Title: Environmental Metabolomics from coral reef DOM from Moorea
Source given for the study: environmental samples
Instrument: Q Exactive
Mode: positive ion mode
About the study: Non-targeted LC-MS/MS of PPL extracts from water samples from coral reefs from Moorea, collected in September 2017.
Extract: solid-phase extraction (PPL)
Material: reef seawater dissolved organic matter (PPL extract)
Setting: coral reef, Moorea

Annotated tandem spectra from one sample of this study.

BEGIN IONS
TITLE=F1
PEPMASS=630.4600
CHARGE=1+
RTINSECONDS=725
101.060 100 C5H9O2+
99.081 55 C6H11O+
595.421 43 C34H59O8+ loss of H2O + NH3
81.070 32 C6H9+
581.406 31 C33H57O8+ loss of CH7NO
185.118 30 C10H17O3+
333.279 26 C22H37O2+
351.290 24 C22H39O3+
87.044 22 C4H7O2+
199.133 20 C11H19O3+
305.283 16
355.071 15
119.070 14 C5H11O3+
91.058 11
223.064 9
299.062 9
285.009 9
287.274 8 C21H35+
225.044 7
131.071 6 C6H11O3+
95.086 6 C7H11+
109.102 6 C8H13+
447.348 5
379.285 5 C23H39O4+
613.432 5 C34H61O9+ loss of NH3
79.054 4 C6H7+
129.091 4 C7H13O2+
199.170 4 C12H23O2+
83.086 4
111.081 3
133.102 3
553.407 3
97.101 3
END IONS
Ion C34H64NO9+, likely [M+NH4]+ of C34H60O9; structure open.

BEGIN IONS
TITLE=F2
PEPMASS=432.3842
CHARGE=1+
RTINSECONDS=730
136.112 100 C9H14N+
119.086 64 C9H11+
168.139 49 C10H18NO+
151.112 40 C10H15O+
93.070 32 C7H9+
91.054 21 C7H7+
107.086 18 C8H11+
400.358 7 C27H46NO+ loss of CH4O
90.977 7
110.097 6 C7H12N+
133.102 6 C10H13+
138.128 3
END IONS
Ion C28H50NO2+, likely [M+H]+ of C28H49NO2; structure open.

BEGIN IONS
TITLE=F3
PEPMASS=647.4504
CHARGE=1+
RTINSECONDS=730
647.450 100 precursor
192.112 75
293.172 44 C15H26NaO4+
291.157 29 C15H24NaO4+
224.102 29
107.047 10 C5H8NaO+
191.104 10 C10H16NaO2+
136.049 7
168.040 6
207.099 6 C10H16NaO3+
121.063 5 C6H10NaO+
307.152 5 C15H24NaO5+
292.165 5
393.226 5
140.044 4
324.153 3
123.042 3
110.034 2
END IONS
Ion C36H64NaO8+, likely [M+Na]+ of C36H64O8; structure open. This ion alone may not settle the call.

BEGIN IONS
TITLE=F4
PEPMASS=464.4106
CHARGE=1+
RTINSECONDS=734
200.165 100 C11H22NO2+
168.139 76 C10H18NO+
432.384 7 C28H50NO2+ loss of CH4O
81.070 3
END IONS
Ion formula C29H54NO3+; adduct and structure open.

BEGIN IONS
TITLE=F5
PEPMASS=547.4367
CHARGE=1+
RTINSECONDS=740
123.081 100 C8H11O+
501.429 90 C33H57O3+ loss of CH2O2
95.086 82 C7H11+
229.159 72 C16H21O+
83.049 67 C5H7O+
405.336 60 C26H45O3+ loss of C8H14O2
345.315 59 C24H41O+
443.388 51 C30H51O2+ loss of C4H8O3
97.101 47 C7H13+
493.405 44 C34H53O2+ loss of 3 H2O
173.096 42 C12H13O+
343.337 41 C25H43+
305.283 41 C21H37O+
511.416 38 C34H55O3+ loss of 2 H2O
529.423 33
247.169 27 C16H23O2+
201.164 27 C15H21+
119.086 27 C9H11+
489.394 27 C31H53O4+ loss of C3H6O
483.420 27 C33H55O2+ loss of CH2O2 + H2O
471.383 26 C31H51O3+ loss of C3H8O2
109.101 26 C8H13+
123.117 25 C9H15+
191.107 25 C12H15O2+
433.331 25 C27H45O4+ loss of C7H14O
145.101 22 C11H13+
179.143 21 C12H19O+
121.101 20 C9H13+
239.238 19
465.408 19
192.112 12
349.273 11
135.117 11 C10H15+
267.232 11 C17H31O2+
327.304 10 C24H39+
423.349 10 C26H47O4+ loss of C8H12O
END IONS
Best formula C34H58O5 as [M+H]+; not identified further.

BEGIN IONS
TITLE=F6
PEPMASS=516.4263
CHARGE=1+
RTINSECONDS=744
299.259 100 C18H35O3+
95.086 71 C7H11+
245.227 70 C18H29+
83.086 65 C6H11+
109.101 61 C8H13+
97.101 58 C7H13+
81.070 58 C6H9+
263.237 56 C18H31O+
313.274 42 C19H37O3+
281.248 35 C18H33O2+
173.117 32 C9H17O3+
123.117 31 C9H15+
121.101 30 C9H13+
133.101 27 C10H13+
107.085 17 C8H11+
155.144 16 C10H19O+
147.117 15 C11H15+
141.128 14 C9H17O+
149.133 13 C11H17+
125.133 13 C9H17+
85.101 13 C6H13+
93.070 13 C7H9+
235.171 12
175.148 12 C13H19+
193.159 11 C13H21O+
165.128 10 C11H17O+
135.117 10 C10H15+
119.086 10 C9H11+
217.196 10 C16H25+
151.112 10 C10H15O+
179.143 10 C12H19O+
183.139 9 C11H19O2+
111.116 9 C8H15+
105.070 9 C8H9+
153.127 9 C10H17O+
111.081 9 C7H11O+
END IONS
Ion C29H58NO6+, likely [M+NH4]+ of C29H54O6; structure open.

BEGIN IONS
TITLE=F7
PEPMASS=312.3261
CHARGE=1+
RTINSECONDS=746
312.326 100 precursor
88.076 7 C4H10NO+
102.091 4 C5H12NO+
116.107 2 C6H14NO+ loss of C14H28
85.101 1 C6H13+
90.977 1
97.101 1 C7H13+
100.076 1 C5H10NO+
130.123 1 C7H16NO+ loss of C13H26
END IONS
Ion C20H42NO+, likely [M+H]+ of C20H41NO; structure open.
Possible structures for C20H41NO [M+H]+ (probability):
22% Icosanamide, CCCCCCCCCCCCCCCCCCCC(N)=O
4% N-octadecylacetamide, CCCCCCCCCCCCCCCCCCNC(C)=O
74% other

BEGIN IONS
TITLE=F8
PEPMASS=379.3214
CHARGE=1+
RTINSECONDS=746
123.081 100 C8H11O+
95.086 93 C7H11+
379.321 52 precursor
361.311 35 C24H41O2+ loss of H2O
97.101 31 C7H13+
119.086 25 C9H11+
333.315 15 C23H41O+ loss of CH2O2
237.222 10 C16H29O+ loss of C8H14O2
219.211 9 C16H27+ loss of C8H16O3
255.232 8 C16H31O2+ loss of C8H12O
133.101 6 C10H13+
315.305 5 C23H39+ loss of CH2O2 + H2O
121.101 5 C9H13+
137.096 4 C9H13O+
109.101 4 C8H13+
83.086 4 C6H11+
93.070 4
81.070 3
END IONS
Ion formula C24H43O3+; adduct and structure open.

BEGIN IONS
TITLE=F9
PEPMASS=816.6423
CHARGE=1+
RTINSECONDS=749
89.060 100 C4H9O2+
133.086 50 C6H13O3+
177.113 17 C8H17O4+
85.101 16 C6H13+
117.091 12 C6H13O2+
87.044 12 C4H7O2+
97.101 11 C7H13+
816.646 9 precursor
END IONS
Ion C42H90NO13+, likely [M+NH4]+ of C42H86O13; structure open. Likely class: Organooxygen compounds.
Possible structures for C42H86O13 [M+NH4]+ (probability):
30% CCCCCCCCCCCCCCCCCCOCCOCCOCCOCCOCCOCCOCCOCCOCCOCCOCCOCCO
70% other

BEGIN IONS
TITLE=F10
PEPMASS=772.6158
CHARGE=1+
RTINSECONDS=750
89.060 100 C4H9O2+
133.086 59 C6H13O3+
210.185 21 C13H24NO+
85.102 16 C6H13+
177.113 16 C8H17O4+
117.091 10 C6H13O2+
97.101 9 C7H13+
87.044 8 C4H7O2+
83.086 5 C6H11+
227.212 4
END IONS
Ion formula C40H86NO12+; adduct and structure open. Likely class: Organooxygen compounds.

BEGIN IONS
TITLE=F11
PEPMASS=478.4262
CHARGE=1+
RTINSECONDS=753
214.180 100 C12H24NO2+
182.154 62 C11H20NO+
446.400 7 C29H52NO2+ loss of CH4O
81.070 3
END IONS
Ion C30H56NO3+, likely [M+H]+ of C30H55NO3; structure open.

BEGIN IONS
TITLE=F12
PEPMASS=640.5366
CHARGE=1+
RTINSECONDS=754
89.060 100
133.086 52
186.149 38 C10H20NO2+
177.113 20
85.102 19 C6H13+
154.123 18 C9H16NO+
283.263 13 C18H35O2+
81.070 11 C6H9+
623.510 10 C34H71O9+ loss of NH3
101.071 6
97.101 6 C7H13+
117.091 6 C6H13O2+
109.102 5 C8H13+
111.117 5 C8H15+
447.347 4
87.044 4
237.079 3
430.426 3
END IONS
Ion formula C34H74NO9+; adduct and structure open. Likely class: Organooxygen compounds.

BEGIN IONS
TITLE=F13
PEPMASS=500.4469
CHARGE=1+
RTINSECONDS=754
161.133 100 C12H17+
201.164 72 C15H21+
93.070 61 C7H9+
236.201 57 C15H26NO+
110.097 35 C7H12N+
219.174 33 C15H23O+
145.101 32 C11H13+
159.117 25 C12H15+
105.070 15 C8H9+
282.279 14 C18H36NO+
119.085 13 C9H11+
95.086 12 C7H11+
121.101 11 C9H13+
91.054 11 C7H7+
107.086 11 C8H11+
81.070 10 C6H9+
133.101 9 C10H13+
193.159 8 C13H21O+
175.148 8 C13H19+
149.133 8 C11H17+
109.102 7 C8H13+
173.133 7 C13H17+
135.117 4 C10H15+
97.101 4
218.191 4
131.086 4
90.977 3
END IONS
Ion formula C33H58NO2+; adduct and structure open.

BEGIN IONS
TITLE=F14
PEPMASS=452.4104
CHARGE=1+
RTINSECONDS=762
186.149 100 C10H20NO2+
154.123 70 C9H16NO+
411.216 60
109.101 15 C8H13+
95.086 5 C7H11+
89.060 5
END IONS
Ion C28H54NO3+, likely [M+H]+ of C28H53NO3; structure open.
Possible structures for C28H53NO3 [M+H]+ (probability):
14% CCCCCCCCCCCCCCCCCC(=O)NCC1(CC(=O)OC)CCCCC1 (in silico)
6% CCCCCCCCCCCCCCCCCCC(=O)NCC1(CC(=O)O)CCCCC1 (in silico)
80% other

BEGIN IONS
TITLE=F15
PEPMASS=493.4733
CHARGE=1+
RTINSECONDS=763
210.186 100 C13H24NO+
227.212 21 C13H27N2O+
END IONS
Best ion formula, uncertain: C31H61N2O2+.

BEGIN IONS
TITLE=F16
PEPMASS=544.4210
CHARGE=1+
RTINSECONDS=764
101.060 100 C5H9O2+
527.395 86 C30H55O7+ loss of NH3
99.081 61 C6H11O+
409.331 39 C25H45O4+ loss of C5H13NO3
119.070 20 C5H11O3+
81.070 13 C6H9+
187.133 12 C10H19O3+
265.253 9 C18H33O+
87.044 8 C4H7O2+
247.242 8 C18H31+
131.070 6 C6H11O3+
199.133 6 C11H19O3+
217.144 5 C11H21O4+
97.101 5 C7H13+
129.091 4 C7H13O2+
111.117 4 C8H15+
283.262 4
83.086 3
END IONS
Ion C30H58NO7+, likely [M+NH4]+ of C30H54O7; structure open.

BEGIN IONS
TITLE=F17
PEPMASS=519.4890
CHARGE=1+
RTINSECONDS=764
210.186 100 C13H24NO+
227.212 16 C13H27N2O+
519.481 11
238.217 10 C15H28NO+
502.462 5 C33H60NO2+ loss of NH3
95.086 3
END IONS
Ion formula C33H63N2O2+; adduct and structure open.

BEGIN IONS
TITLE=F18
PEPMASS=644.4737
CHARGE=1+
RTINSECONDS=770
101.060 100 C5H9O2+
595.421 24 C34H59O8+ loss of CH7NO
99.080 17 C6H11O+
199.133 16 C11H19O3+
81.070 13 C6H9+
119.070 9 C5H11O3+
333.279 8 C22H37O2+
351.290 7 C22H39O3+
305.283 6 C21H37O+
131.070 6 C6H11O3+
87.044 4
109.101 4
287.273 3
END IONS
Ion C35H66NO9+, likely [M+NH4]+ of C35H62O9; structure open.
